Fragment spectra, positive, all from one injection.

{"Spectrum": "S1", "Z": "1+", "Pepmass": 324.1421, "x": [81.070, 115.039, 123.117, 155.032, 277.141, 279.120, 324.142], "I": [18, 15, 59, 100, 68, 5, 30], "ion": ["C6H9+", "C5H7O3+", "C9H15+", "C5H8NaO4+ loss of C9H15NO2", "", "C13H20NaO5+ loss of CH3NO", "precursor"]}
Call: Likely formula C14H23NO6 ([M+Na]+, ion C14H23NNaO6+). tR 9.7 min.

{"Spectrum": "S2", "Z": "1+", "Pepmass": 277.1799, "x": [147.044, 165.055, 203.107, 221.117, 259.169], "I": [65, 100, 25, 49, 6], "ion": ["C9H7O2+ loss of C8H18O", "C9H9O3+ loss of C8H16", "C13H15O2+ loss of C4H10O", "C13H17O3+ loss of C4H8", "C17H23O2+ loss of H2O"]}
Call: Composition C17H25O3+; not identified further. Likely class: Cinnamic acids and derivatives. tR 10.0 min.

{"Spectrum": "S3", "Z": "1+", "Pepmass": 316.2483, "x": [81.070, 83.086, 95.086, 107.086, 109.101, 116.071, 121.101, 123.117, 125.096, 133.101, 135.117, 139.112, 147.117, 203.180, 221.191, 249.185, 267.194, 299.222], "I": [13, 8, 12, 8, 24, 5, 33, 17, 36, 3, 8, 7, 9, 100, 17, 7, 11, 6], "ion": ["C6H9+", "C6H11+", "C7H11+", "C8H11+", "C8H13+", "", "C9H13+ loss of C8H21NO4", "C9H15+ loss of C8H19NO4", "C8H13O+ loss of C9H21NO3", "", "C10H15+ loss of C7H19NO4", "C9H15O+ loss of C8H19NO3", "C11H15+ loss of C6H19NO4", "C15H23+ loss of C2H11NO4", "C15H25O+ loss of C2H9NO3", "C16H25O2+ loss of CH9NO2", "", "C17H31O4+ loss of NH3"]}
Call: Composition C17H34NO4+; not identified further. tR 9.8 min.

{"Spectrum": "S4", "Z": "1+", "Pepmass": 288.1959, "x": [125.096, 146.096, 162.128, 164.107, 167.143, 172.112, 200.144, 218.154, 232.170, 242.190, 260.202, 288.197], "I": [25, 7, 4, 3, 31, 18, 100, 62, 4, 4, 5, 5], "ion": ["C8H13O+ loss of C10H13NO", "C10H12N+ loss of C8H14O2", "C11H16N+ loss of C7H10O2", "", "C11H19O+ loss of C7H7NO", "C12H14N+ loss of C6H12O2", "C14H18N+ loss of C4H8O2", "C14H20NO+ loss of C4H6O", "", "", "C17H26NO+ loss of CO", "precursor"]}
Call: Composition C18H26NO2+; not identified further. tR 9.9 min.

{"Spectrum": "S5", "Z": "1+", "Pepmass": 260.2009, "x": [81.070, 82.945, 83.086, 90.977, 107.086, 109.101, 114.091, 125.097, 146.097, 157.122, 167.143, 242.191, 260.201], "I": [3, 3, 4, 3, 3, 4, 3, 3, 4, 3, 16, 13, 100], "ion": ["C6H9+ loss of C11H17NO", "", "C6H11+ loss of C11H15NO", "", "C8H11+ loss of C9H15NO", "C8H13+ loss of C9H13NO", "C6H12NO+ loss of C11H14", "C8H13O+ loss of C9H13N", "C10H12N+ loss of C7H14O", "", "C11H19O+ loss of C6H7N", "C17H24N+ loss of H2O", "precursor"]}
Call: Composition C17H26NO+; not identified further. tR 10.1 min.

{"Spectrum": "S6", "Z": "1+", "Pepmass": 338.2328, "x": [81.070, 83.086, 93.034, 93.070, 95.049, 97.101, 107.049, 123.081, 125.096, 128.107, 142.123, 154.124, 165.090, 288.197, 293.211, 306.206, 320.222, 338.234], "I": [9, 43, 9, 11, 13, 14, 11, 9, 29, 29, 33, 11, 9, 10, 8, 45, 10, 100], "ion": ["C6H9+", "C6H11+", "C6H5O+", "C7H9+", "C6H7O+", "C7H13+", "C7H7O+", "C8H11O+", "C8H13O+", "C7H14NO+", "C8H16NO+ loss of C11H16O3", "", "C10H13O2+ loss of C9H19NO2", "C18H26NO2+ loss of CH6O2", "C18H29O3+ loss of CH3NO", "C18H28NO3+ loss of CH4O", "C19H30NO3+ loss of H2O", "precursor"]}
Call: Composition C19H32NO4+; not identified further. tR 9.7 min.

{"Spectrum": "S7", "Z": "1+", "Pepmass": 218.1543, "x": [94.076, 94.899, 106.065, 107.085, 125.096, 126.055, 135.927, 137.152, 146.097, 153.937, 162.129, 200.143, 214.087, 218.154], "I": [3, 4, 4, 7, 76, 4, 7, 3, 100, 25, 5, 26, 4, 69], "ion": ["", "", "", "C8H11+ loss of C6H9NO", "C8H13O+ loss of C6H7N", "", "", "", "C10H12N+ loss of C4H8O", "", "C11H16N+ loss of C3H4O", "C14H18N+ loss of H2O", "", "precursor"]}
Call: Composition C14H20NO+; not identified further. tR 9.7 min.

{"Spectrum": "S8", "Z": "1+", "Pepmass": 294.2427, "x": [79.055, 81.070, 93.070, 95.049, 95.086, 97.101, 105.070, 107.086, 125.096, 133.101, 135.081, 135.117, 147.117, 151.112, 153.091, 161.133, 170.118, 277.216], "I": [23, 24, 31, 21, 15, 16, 16, 40, 24, 19, 17, 14, 15, 38, 19, 18, 99, 100], "ion": ["C6H7+", "C6H9+", "C7H9+", "C6H7O+ loss of C12H25NO", "C7H11+ loss of C11H21NO2", "C7H13+ loss of C11H19NO2", "C8H9+ loss of C10H23NO2", "C8H11+ loss of C10H21NO2", "C8H13O+ loss of C10H19NO", "C10H13+ loss of C8H19NO2", "C9H11O+ loss of C9H21NO", "C10H15+ loss of C8H17NO2", "C11H15+ loss of C7H17NO2", "C10H15O+ loss of C8H17NO", "C9H13O2+ loss of C9H19N", "C12H17+ loss of C6H15NO2", "C9H16NO2+ loss of C9H16", "C18H29O2+ loss of NH3"]}
Call: Composition C18H32NO2+; not identified further. tR 10.1 min.

{"Spectrum": "S9", "Z": "1+", "Pepmass": 304.2999, "x": [80.050, 90.977, 91.054, 113.060, 212.238, 304.300], "I": [2, 2, 39, 1, 23, 100], "ion": ["C5H6N+", "", "C7H7+", "", "C14H30N+ loss of C7H8", "precursor"]}
Call: [M]+ of C21H38N: Benzododecinium, CCCCCCCCCCCC[N+](C)(C)Cc1ccccc1, or an isomer much like it. Likely class: Benzene and substituted derivatives. tR 10.0 min.
Structure candidates for C21H38N [M]+, most likely first: 0.97 Benzododecinium, CCCCCCCCCCCC[N+](C)(C)Cc1ccccc1; 0.03 none of these

{"Spectrum": "S10", "Z": "1+", "Pepmass": 293.2111, "x": [81.070, 85.065, 93.070, 95.086, 109.101, 113.060, 119.086, 125.060, 143.070, 145.101, 151.075, 159.117, 165.091, 173.133, 209.154, 257.189, 275.201, 293.211], "I": [4, 14, 3, 7, 3, 3, 3, 22, 7, 6, 3, 3, 3, 7, 9, 4, 12, 100], "ion": ["C6H9+", "C5H9O+", "C7H9+", "C7H11+ loss of C11H18O3", "C8H13+ loss of C10H16O3", "C6H9O2+ loss of C12H20O", "C9H11+ loss of C9H18O3", "C7H9O2+ loss of C11H20O", "C7H11O3+ loss of C11H18", "C11H13+ loss of C7H16O3", "C9H11O2+ loss of C9H18O", "C12H15+ loss of C6H14O3", "C10H13O2+ loss of C8H16O", "C13H17+ loss of C5H12O3", "C13H21O2+ loss of C5H8O", "C18H25O+ loss of 2 H2O", "C18H27O2+ loss of H2O", "precursor"]}
Call: Composition C18H29O3+; not identified further. tR 10.0 min.

{"Spectrum": "S11", "Z": "1+", "Pepmass": 280.2636, "x": [81.070, 83.086, 93.070, 95.086, 97.101, 107.085, 109.101, 119.086, 121.101, 123.117, 133.101, 135.117, 147.117, 149.133, 161.133, 245.226, 263.237, 280.263], "I": [86, 50, 20, 100, 41, 24, 60, 25, 29, 37, 40, 21, 32, 18, 22, 68, 52, 42], "ion": ["C6H9+ loss of C12H25NO", "C6H11+ loss of C12H23NO", "C7H9+ loss of C11H25NO", "C7H11+ loss of C11H23NO", "C7H13+ loss of C11H21NO", "C8H11+ loss of C10H23NO", "C8H13+ loss of C10H21NO", "C9H11+ loss of C9H23NO", "C9H13+ loss of C9H21NO", "C9H15+ loss of C9H19NO", "C10H13+ loss of C8H21NO", "C10H15+ loss of C8H19NO", "C11H15+ loss of C7H19NO", "C11H17+ loss of C7H17NO", "", "C18H29+ loss of H2O + NH3", "C18H31O+ loss of NH3", "precursor"]}
Call: Composition C18H34NO+; not identified further. tR 10.0 min.

{"Spectrum": "S12", "Z": "1+", "Pepmass": 286.2377, "x": [81.070, 83.086, 93.070, 95.086, 97.101, 107.086, 109.101, 121.101, 135.117, 138.128, 149.133, 152.144, 191.180, 208.206, 209.190, 226.216, 236.202, 254.212], "I": [7, 5, 5, 13, 4, 4, 11, 10, 11, 4, 4, 6, 15, 17, 8, 4, 4, 100], "ion": ["C6H9+", "C6H11+", "C7H9+ loss of C9H23NO3", "C7H11+ loss of C9H21NO3", "C7H13+ loss of C9H19NO3", "", "C8H13+ loss of C8H19NO3", "C9H13+ loss of C7H19NO3", "C10H15+ loss of C6H17NO3", "C9H16N+ loss of C7H16O3", "", "C10H18N+ loss of C6H14O3", "C14H23+ loss of C2H9NO3", "C14H26N+ loss of C2H6O3", "C14H25O+ loss of C2H7NO2", "", "C15H26NO+ loss of CH6O2", "C15H28NO2+ loss of CH4O"]}
Call: Likely formula C16H31NO3 ([M+H]+, ion C16H32NO3+). tR 10.0 min.

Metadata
Source given for the study: environmental samples
Mass spectrometer: Q Exactive
Extract: solid-phase extraction (PPL)
Setting: coral reef, Moorea
Material: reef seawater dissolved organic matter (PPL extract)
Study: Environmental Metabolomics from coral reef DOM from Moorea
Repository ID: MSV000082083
